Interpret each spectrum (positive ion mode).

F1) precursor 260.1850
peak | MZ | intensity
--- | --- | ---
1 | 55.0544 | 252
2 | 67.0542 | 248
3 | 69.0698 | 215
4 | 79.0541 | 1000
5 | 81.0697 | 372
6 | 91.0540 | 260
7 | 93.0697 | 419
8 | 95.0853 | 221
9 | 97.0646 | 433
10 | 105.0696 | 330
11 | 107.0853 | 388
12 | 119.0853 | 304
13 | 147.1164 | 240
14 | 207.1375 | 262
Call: Composition C13H26NO4+; not identified further. RT 161 s.
Assigned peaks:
- 207.1375 C13H19O2+ (loss of 2 H2O + NH3)
- 147.1164 C11H15+ (loss of C2H11NO4)
- 119.0853 C9H11+ (loss of C4H15NO4)
- 107.0853 C8H11+ (loss of C5H15NO4)
- 105.0696 C8H9+ (loss of C5H17NO4)
- 97.0646 C6H9O+ (loss of C7H17NO3)
- 95.0853 C7H11+ (loss of C6H15NO4)
- 93.0697 C7H9+ (loss of C6H17NO4)
- 91.0540 C7H7+ (loss of C6H19NO4)
- 81.0697 C6H9+ (loss of C7H17NO4)
- 79.0541 C6H7+ (loss of C7H19NO4)
- 69.0698 C5H9+ (loss of C8H17NO4)
- 67.0542 C5H7+ (loss of C8H19NO4)
- 55.0544 C4H7+

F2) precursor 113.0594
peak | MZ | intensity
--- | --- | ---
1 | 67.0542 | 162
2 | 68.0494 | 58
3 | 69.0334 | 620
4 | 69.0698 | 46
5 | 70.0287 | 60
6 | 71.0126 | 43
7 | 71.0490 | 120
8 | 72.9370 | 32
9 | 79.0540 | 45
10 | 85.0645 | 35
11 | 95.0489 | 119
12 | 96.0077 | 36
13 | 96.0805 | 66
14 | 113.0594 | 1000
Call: Composition C6H9O2+; not identified further. RT 155 s.
Assigned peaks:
- 113.0594 C6H9O2+ precursor
- 95.0489 C6H7O+ (loss of H2O)
- 85.0645 C5H9O+ (loss of CO)
- 71.0490 C4H7O+ (loss of C2H2O)
- 71.0126 C3H3O2+ (loss of C3H6)
- 69.0698 C5H9+ (loss of CO2)
- 69.0334 C4H5O+ (loss of C2H4O)
- 67.0542 C5H7+ (loss of CH2O2)
Chance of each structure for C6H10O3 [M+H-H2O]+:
- (Hydroxyethyl)methacrylate, C=C(C)C(=O)OCCO (0.14)
- not listed (0.86)

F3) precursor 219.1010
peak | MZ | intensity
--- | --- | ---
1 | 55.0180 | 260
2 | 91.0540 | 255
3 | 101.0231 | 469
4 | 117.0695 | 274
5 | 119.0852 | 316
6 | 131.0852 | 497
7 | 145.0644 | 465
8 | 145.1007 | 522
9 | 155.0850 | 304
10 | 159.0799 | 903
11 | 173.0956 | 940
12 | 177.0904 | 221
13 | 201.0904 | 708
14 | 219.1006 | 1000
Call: Composition C13H15O3+; not identified further. RT 167 s.
Assigned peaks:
- 219.1006 C13H15O3+ precursor
- 201.0904 C13H13O2+ (loss of H2O)
- 177.0904 C11H13O2+ (loss of C2H2O)
- 173.0956 C12H13O+ (loss of CH2O2)
- 159.0799 C11H11O+ (loss of C2H4O2)
- 155.0850 C12H11+ (loss of CH2O2 + H2O)
- 145.1007 C11H13+ (loss of C2H2O3)
- 145.0644 C10H9O+ (loss of C3H6O2)
- 131.0852 C10H11+ (loss of C3H4O3)
- 119.0852 C9H11+ (loss of C4H4O3)
- 117.0695 C9H9+ (loss of C4H6O3)
- 101.0231 C4H5O3+ (loss of C9H10)
- 91.0540 C7H7+ (loss of C6H8O3)
- 55.0180 C3H3O+ (loss of C10H12O2)

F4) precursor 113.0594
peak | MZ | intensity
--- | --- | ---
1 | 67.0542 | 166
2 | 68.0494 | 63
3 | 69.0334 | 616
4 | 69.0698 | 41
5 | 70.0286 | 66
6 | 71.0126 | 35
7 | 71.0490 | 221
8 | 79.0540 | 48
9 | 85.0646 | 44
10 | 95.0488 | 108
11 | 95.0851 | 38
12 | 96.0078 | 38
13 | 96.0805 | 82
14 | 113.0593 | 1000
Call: Composition C6H9O2+; not identified further. RT 166 s.
Assigned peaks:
- 113.0593 C6H9O2+ precursor
- 95.0488 C6H7O+ (loss of H2O)
- 85.0646 C5H9O+ (loss of CO)
- 71.0490 C4H7O+ (loss of C2H2O)
- 71.0126 C3H3O2+ (loss of C3H6)
- 69.0698 C5H9+ (loss of CO2)
- 69.0334 C4H5O+ (loss of C2H4O)
- 67.0542 C5H7+ (loss of CH2O2)
Chance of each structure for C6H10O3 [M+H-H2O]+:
- (Hydroxyethyl)methacrylate, C=C(C)C(=O)OCCO (0.14)
- not listed (0.86)

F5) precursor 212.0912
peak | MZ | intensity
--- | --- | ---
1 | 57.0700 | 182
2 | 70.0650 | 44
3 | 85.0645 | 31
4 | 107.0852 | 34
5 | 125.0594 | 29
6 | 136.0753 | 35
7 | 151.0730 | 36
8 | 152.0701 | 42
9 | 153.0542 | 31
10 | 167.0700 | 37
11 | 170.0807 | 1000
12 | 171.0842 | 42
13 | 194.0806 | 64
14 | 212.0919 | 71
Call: Composition C10H14NO4+; not identified further. RT 151 s.
Assigned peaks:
- 212.0919 C10H14NO4+ precursor
- 194.0806 C10H12NO3+ (loss of H2O)
- 170.0807 C8H12NO3+ (loss of C2H2O)
- 152.0701 C8H10NO2+ (loss of C2H4O2)
- 70.0650 C4H8N+ (loss of C6H6O4)
- 57.0700 C4H9+ (loss of C6H5NO4)

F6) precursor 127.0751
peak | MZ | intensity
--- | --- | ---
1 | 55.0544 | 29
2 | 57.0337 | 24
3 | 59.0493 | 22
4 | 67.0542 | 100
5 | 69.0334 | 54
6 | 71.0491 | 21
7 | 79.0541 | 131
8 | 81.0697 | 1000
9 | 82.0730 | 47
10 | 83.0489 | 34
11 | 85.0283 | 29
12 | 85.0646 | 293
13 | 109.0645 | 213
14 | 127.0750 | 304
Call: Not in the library, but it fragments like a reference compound (Cc1cc(O)c(C)o1) offset by +14.0157 = +CH2. Formula C7H10O2, [M+H]+. Most simply one more CH2 (methylated form or homolog), position undetermined. The scaffold is a hypothesis. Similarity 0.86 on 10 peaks. RT 166 s.
Assigned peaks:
- 127.0750 C7H11O2+ precursor
- 109.0645 C7H9O+ (loss of H2O)
- 85.0646 C5H9O+ (loss of C2H2O)
- 85.0283 C4H5O2+ (loss of C3H6)
- 83.0489 C5H7O+ (loss of C2H4O)
- 81.0697 C6H9+ (loss of CH2O2)
- 79.0541 C6H7+ (loss of CH4O2)
- 71.0491 C4H7O+ (loss of C3H4O)
- 69.0334 C4H5O+ (loss of C3H6O)
- 67.0542 C5H7+ (loss of C2H4O2)
- 57.0337 C3H5O+ (loss of C4H6O)

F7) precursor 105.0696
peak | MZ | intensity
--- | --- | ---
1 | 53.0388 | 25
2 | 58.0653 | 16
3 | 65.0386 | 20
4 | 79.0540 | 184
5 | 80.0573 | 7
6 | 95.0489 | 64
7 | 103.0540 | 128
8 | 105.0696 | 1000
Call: Composition C8H9+; not identified further. RT 165 s.
Assigned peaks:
- 105.0696 C8H9+ precursor
- 79.0540 C6H7+ (loss of C2H2)
- 65.0386 C5H5+ (loss of C3H4)
- 53.0388 C4H5+ (loss of C4H4)

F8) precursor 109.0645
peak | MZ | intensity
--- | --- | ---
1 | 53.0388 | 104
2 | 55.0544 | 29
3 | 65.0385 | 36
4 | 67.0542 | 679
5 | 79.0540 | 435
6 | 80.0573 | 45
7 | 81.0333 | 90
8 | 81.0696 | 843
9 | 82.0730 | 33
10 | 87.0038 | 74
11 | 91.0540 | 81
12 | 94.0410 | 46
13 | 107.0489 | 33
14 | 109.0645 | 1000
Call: Composition C7H9O+; not identified further. RT 157 s.
Assigned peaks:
- 109.0645 C7H9O+ precursor
- 91.0540 C7H7+ (loss of H2O)
- 81.0696 C6H9+ (loss of CO)
- 81.0333 C5H5O+ (loss of C2H4)
- 79.0540 C6H7+ (loss of CH2O)
- 67.0542 C5H7+ (loss of C2H2O)
- 65.0385 C5H5+ (loss of C2H4O)
- 53.0388 C4H5+ (loss of C3H4O)

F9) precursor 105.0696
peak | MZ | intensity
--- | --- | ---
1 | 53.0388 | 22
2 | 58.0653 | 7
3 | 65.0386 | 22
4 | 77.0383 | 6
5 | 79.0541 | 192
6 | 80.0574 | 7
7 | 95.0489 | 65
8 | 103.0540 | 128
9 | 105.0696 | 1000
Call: Composition C8H9+; not identified further. RT 155 s.
Assigned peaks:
- 105.0696 C8H9+ precursor
- 79.0541 C6H7+ (loss of C2H2)
- 65.0386 C5H5+ (loss of C3H4)
- 53.0388 C4H5+ (loss of C4H4)

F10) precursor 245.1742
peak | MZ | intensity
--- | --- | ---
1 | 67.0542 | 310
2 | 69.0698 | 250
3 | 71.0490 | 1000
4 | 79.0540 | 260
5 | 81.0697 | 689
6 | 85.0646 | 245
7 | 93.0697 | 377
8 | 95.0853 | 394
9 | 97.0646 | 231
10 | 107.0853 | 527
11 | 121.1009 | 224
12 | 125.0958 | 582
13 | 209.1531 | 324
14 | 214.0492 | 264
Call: Ion C13H25O4+, likely [M+H]+ of C13H24O4; structure open. RT 168 s.
Assigned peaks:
- 209.1531 C13H21O2+ (loss of 2 H2O)
- 125.0958 C8H13O+ (loss of C5H12O3)
- 107.0853 C8H11+ (loss of C5H14O4)
- 97.0646 C6H9O+ (loss of C7H16O3)
- 95.0853 C7H11+ (loss of C6H14O4)
- 93.0697 C7H9+ (loss of C6H16O4)
- 85.0646 C5H9O+ (loss of C8H16O3)
- 81.0697 C6H9+ (loss of C7H16O4)
- 79.0540 C6H7+ (loss of C7H18O4)
- 71.0490 C4H7O+ (loss of C9H18O3)
- 69.0698 C5H9+ (loss of C8H16O4)
- 67.0542 C5H7+ (loss of C8H18O4)

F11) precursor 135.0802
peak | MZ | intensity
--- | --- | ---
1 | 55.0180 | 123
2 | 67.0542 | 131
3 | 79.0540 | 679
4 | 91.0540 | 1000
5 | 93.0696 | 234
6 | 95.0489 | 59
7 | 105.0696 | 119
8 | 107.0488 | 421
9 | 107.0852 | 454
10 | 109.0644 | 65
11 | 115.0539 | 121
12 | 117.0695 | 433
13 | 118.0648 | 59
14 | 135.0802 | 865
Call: Composition C9H11O+; not identified further. RT 151 s.
Assigned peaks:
- 135.0802 C9H11O+ precursor
- 117.0695 C9H9+ (loss of H2O)
- 109.0644 C7H9O+ (loss of C2H2)
- 107.0852 C8H11+ (loss of CO)
- 107.0488 C7H7O+ (loss of C2H4)
- 105.0696 C8H9+ (loss of CH2O)
- 95.0489 C6H7O+ (loss of C3H4)
- 93.0696 C7H9+ (loss of C2H2O)
- 91.0540 C7H7+ (loss of C2H4O)
- 79.0540 C6H7+ (loss of C3H4O)
- 67.0542 C5H7+ (loss of C4H4O)
- 55.0180 C3H3O+ (loss of C6H8)

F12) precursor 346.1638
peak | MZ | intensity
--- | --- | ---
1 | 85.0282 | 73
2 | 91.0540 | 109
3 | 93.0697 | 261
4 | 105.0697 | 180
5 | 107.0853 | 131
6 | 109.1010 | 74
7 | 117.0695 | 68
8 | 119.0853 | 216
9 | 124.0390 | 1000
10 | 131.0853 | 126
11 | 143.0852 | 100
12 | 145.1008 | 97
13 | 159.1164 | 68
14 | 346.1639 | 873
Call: Composition C19H24NO5+; not identified further. RT 161 s.
Assigned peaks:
- 346.1639 C19H24NO5+ precursor
- 159.1164 C12H15+ (loss of C7H9NO5)
- 145.1008 C11H13+
- 143.0852 C11H11+
- 131.0853 C10H11+
- 124.0390 C6H6NO2+
- 119.0853 C9H11+
- 117.0695 C9H9+
- 109.1010 C8H13+
- 107.0853 C8H11+
- 105.0697 C8H9+
- 93.0697 C7H9+
- 91.0540 C7H7+
- 85.0282 C4H5O2+

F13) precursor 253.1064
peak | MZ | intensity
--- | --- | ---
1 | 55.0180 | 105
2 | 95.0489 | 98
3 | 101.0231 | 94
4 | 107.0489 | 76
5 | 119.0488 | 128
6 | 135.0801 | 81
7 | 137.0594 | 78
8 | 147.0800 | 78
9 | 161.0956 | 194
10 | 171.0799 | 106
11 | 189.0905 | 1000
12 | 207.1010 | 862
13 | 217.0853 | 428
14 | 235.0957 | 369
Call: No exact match. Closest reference: Asperochrin F, CC1OC(=O)c2c(ccc(O)c2O)C1O ([M+H]+ 211.0601), shifted by +42.0470 (+C3H6). Formula C13H16O5, [M+H]+. The scaffold is a hypothesis. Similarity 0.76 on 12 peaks. RT 156 s.
Assigned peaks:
- 235.0957 C13H15O4+ (loss of H2O)
- 217.0853 C13H13O3+ (loss of 2 H2O)
- 207.1010 C12H15O3+ (loss of CH2O2)
- 189.0905 C12H13O2+ (loss of CH2O2 + H2O)
- 161.0956 C11H13O+ (loss of C2H4O4)
- 137.0594 C8H9O2+ (loss of C5H8O3)
- 119.0488 C8H7O+ (loss of C5H10O4)

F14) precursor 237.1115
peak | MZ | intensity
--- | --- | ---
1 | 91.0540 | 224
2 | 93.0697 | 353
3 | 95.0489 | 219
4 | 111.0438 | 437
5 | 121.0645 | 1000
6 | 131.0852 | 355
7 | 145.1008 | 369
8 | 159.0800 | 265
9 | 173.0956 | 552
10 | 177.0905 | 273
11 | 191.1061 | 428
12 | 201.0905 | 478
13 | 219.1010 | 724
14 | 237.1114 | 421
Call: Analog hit: a known compound | CC1C(=O)OC2C3=C(CO)C(=O)C=CC3(C)CCC12 | [M+H]+ | delta -26.0157 | -C2H2. Ion C13H17O4+, neutral C13H16O4. The scaffold is a hypothesis. RT 166 s.
Assigned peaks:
- 237.1114 C13H17O4+ precursor
- 219.1010 C13H15O3+ (loss of H2O)
- 201.0905 C13H13O2+ (loss of 2 H2O)
- 191.1061 C12H15O2+ (loss of CH2O2)
- 177.0905 C11H13O2+ (loss of C2H4O2)
- 173.0956 C12H13O+ (loss of CH2O2 + H2O)
- 159.0800 C11H11O+ (loss of C2H6O3)
- 145.1008 C11H13+ (loss of C2H4O4)
- 131.0852 C10H11+ (loss of C3H6O4)
- 121.0645 C8H9O+ (loss of C5H8O3)
- 95.0489 C6H7O+ (loss of C7H10O3)
- 93.0697 C7H9+ (loss of C6H8O4)
- 91.0540 C7H7+ (loss of C6H10O4)

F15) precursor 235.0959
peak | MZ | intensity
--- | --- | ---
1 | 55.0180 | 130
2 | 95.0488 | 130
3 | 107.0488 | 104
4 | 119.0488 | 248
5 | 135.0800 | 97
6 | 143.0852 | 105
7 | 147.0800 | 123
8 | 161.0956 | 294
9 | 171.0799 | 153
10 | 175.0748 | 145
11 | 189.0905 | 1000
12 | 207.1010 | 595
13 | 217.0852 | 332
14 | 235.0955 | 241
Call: Composition C13H15O4+; not identified further. May be an in-source fragment of F13. RT 155 s.
Assigned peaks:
- 235.0955 C13H15O4+ precursor
- 217.0852 C13H13O3+ (loss of H2O)
- 207.1010 C12H15O3+ (loss of CO)
- 189.0905 C12H13O2+ (loss of CH2O2)
- 175.0748 C11H11O2+ (loss of C2H4O2)
- 171.0799 C12H11O+ (loss of CH2O2 + H2O)
- 161.0956 C11H13O+ (loss of C2H2O3)
- 147.0800 C10H11O+ (loss of C3H4O3)
- 143.0852 C11H11+ (loss of C2H4O4)
- 135.0800 C9H11O+ (loss of C4H4O3)
- 119.0488 C8H7O+ (loss of C5H8O3)
- 107.0488 C7H7O+ (loss of C6H8O3)
- 95.0488 C6H7O+ (loss of C7H8O3)
- 55.0180 C3H3O+ (loss of C10H12O3)

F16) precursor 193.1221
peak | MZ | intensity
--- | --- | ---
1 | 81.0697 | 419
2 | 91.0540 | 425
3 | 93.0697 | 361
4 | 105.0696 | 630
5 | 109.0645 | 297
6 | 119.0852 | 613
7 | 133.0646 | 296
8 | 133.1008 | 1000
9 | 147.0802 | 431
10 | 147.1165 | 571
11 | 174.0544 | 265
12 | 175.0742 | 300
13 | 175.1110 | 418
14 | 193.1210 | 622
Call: Composition C12H17O2+; not identified further. RT 166 s.
Assigned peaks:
- 193.1210 C12H17O2+ precursor
- 175.1110 C12H15O+ (loss of H2O)
- 147.1165 C11H15+ (loss of CH2O2)
- 147.0802 C10H11O+ (loss of C2H6O)
- 133.1008 C10H13+ (loss of C2H4O2)
- 133.0646 C9H9O+ (loss of C3H8O)
- 119.0852 C9H11+ (loss of C3H6O2)
- 109.0645 C7H9O+ (loss of C5H8O)
- 105.0696 C8H9+ (loss of C4H8O2)
- 93.0697 C7H9+ (loss of C5H8O2)
- 91.0540 C7H7+ (loss of C5H10O2)
- 81.0697 C6H9+ (loss of C6H8O2)

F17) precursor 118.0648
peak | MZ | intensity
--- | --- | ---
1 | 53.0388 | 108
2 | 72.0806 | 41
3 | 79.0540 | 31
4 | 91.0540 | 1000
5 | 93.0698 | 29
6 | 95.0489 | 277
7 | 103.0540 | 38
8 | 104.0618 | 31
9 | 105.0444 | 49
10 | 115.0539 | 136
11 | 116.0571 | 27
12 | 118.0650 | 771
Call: Composition C8H8N+; not identified further. RT 163 s.
Assigned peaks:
- 118.0650 C8H8N+ precursor
- 91.0540 C7H7+ (loss of HCN)
- 53.0388 C4H5+ (loss of C4H3N)

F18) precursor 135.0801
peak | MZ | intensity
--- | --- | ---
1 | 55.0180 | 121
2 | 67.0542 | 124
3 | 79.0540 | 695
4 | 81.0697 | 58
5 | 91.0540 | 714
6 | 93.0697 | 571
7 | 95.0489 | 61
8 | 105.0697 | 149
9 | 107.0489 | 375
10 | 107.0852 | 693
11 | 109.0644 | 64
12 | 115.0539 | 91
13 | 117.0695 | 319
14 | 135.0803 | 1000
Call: Composition C9H11O+; not identified further. RT 167 s.
Assigned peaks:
- 135.0803 C9H11O+ precursor
- 117.0695 C9H9+ (loss of H2O)
- 109.0644 C7H9O+ (loss of C2H2)
- 107.0852 C8H11+ (loss of CO)
- 107.0489 C7H7O+ (loss of C2H4)
- 105.0697 C8H9+ (loss of CH2O)
- 95.0489 C6H7O+ (loss of C3H4)
- 93.0697 C7H9+ (loss of C2H2O)
- 91.0540 C7H7+ (loss of C2H4O)
- 81.0697 C6H9+ (loss of C3H2O)
- 79.0540 C6H7+ (loss of C3H4O)
- 67.0542 C5H7+ (loss of C4H4O)
- 55.0180 C3H3O+ (loss of C6H8)

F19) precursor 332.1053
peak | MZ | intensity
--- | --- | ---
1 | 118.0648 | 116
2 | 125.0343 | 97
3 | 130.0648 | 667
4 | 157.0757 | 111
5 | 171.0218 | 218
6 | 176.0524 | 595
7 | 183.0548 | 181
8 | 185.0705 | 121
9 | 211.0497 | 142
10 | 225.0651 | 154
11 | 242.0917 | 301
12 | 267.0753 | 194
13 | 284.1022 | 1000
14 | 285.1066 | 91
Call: Ion C16H18N3O3S+, likely [M+H]+ of C16H17N3O3S; structure open. Likely class: Indoles and derivatives. RT 163 s.
Assigned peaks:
- 284.1022 C15H14N3O3+ (loss of CH4S)
- 267.0753 C15H11N2O3+ (loss of CH7NS)
- 242.0917 C13H12N3O2+ (loss of C3H6OS)
- 225.0651 C13H9N2O2+ (loss of C3H9NOS)
- 211.0497 C12H7N2O2+ (loss of C4H11NOS)
- 185.0705 C11H9N2O+ (loss of C5H9NO2S)
- 183.0548 C11H7N2O+ (loss of C5H11NO2S)
- 176.0524 C10H10NS+ (loss of C6H8N2O3)
- 157.0757 C10H9N2+ (loss of C6H9NO3S)
- 130.0648 C9H8N+
- 125.0343 C5H5N2O2+
- 118.0648 C8H8N+
Chance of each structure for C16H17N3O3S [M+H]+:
- CSC1(Cc2c[nH]c3ccccc23)NC(=O)C(C(C)=O)NC1=O (in silico) (0.11)
- CSC1(CO)C(=O)NC(=Cc2c[nH]c3ccccc23)C(=O)N1C (0.05)
- not listed (0.84)

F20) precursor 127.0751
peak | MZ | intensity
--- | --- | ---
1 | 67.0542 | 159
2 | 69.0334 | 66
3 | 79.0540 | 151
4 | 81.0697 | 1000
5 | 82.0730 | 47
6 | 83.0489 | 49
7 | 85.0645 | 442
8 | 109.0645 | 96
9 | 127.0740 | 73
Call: Composition C7H11O2+; not identified further. RT 155 s.
Assigned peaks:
- 127.0740 C7H11O2+ precursor
- 109.0645 C7H9O+ (loss of H2O)
- 85.0645 C5H9O+ (loss of C2H2O)
- 83.0489 C5H7O+ (loss of C2H4O)
- 81.0697 C6H9+ (loss of CH2O2)
- 79.0540 C6H7+ (loss of CH4O2)
- 69.0334 C4H5O+ (loss of C3H6O)
- 67.0542 C5H7+ (loss of C2H4O2)

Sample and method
Source: Alternaria
Acquired on: Q Exactive
Preparation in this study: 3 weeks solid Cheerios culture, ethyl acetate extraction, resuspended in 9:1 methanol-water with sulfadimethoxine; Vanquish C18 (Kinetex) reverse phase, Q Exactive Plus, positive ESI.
Time: 3 weeks
Extract: ethyl acetate
Method: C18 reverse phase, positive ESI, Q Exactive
Material: fungal culture extract
Title: Chemical and Genetic Fungal Diversity
MassIVE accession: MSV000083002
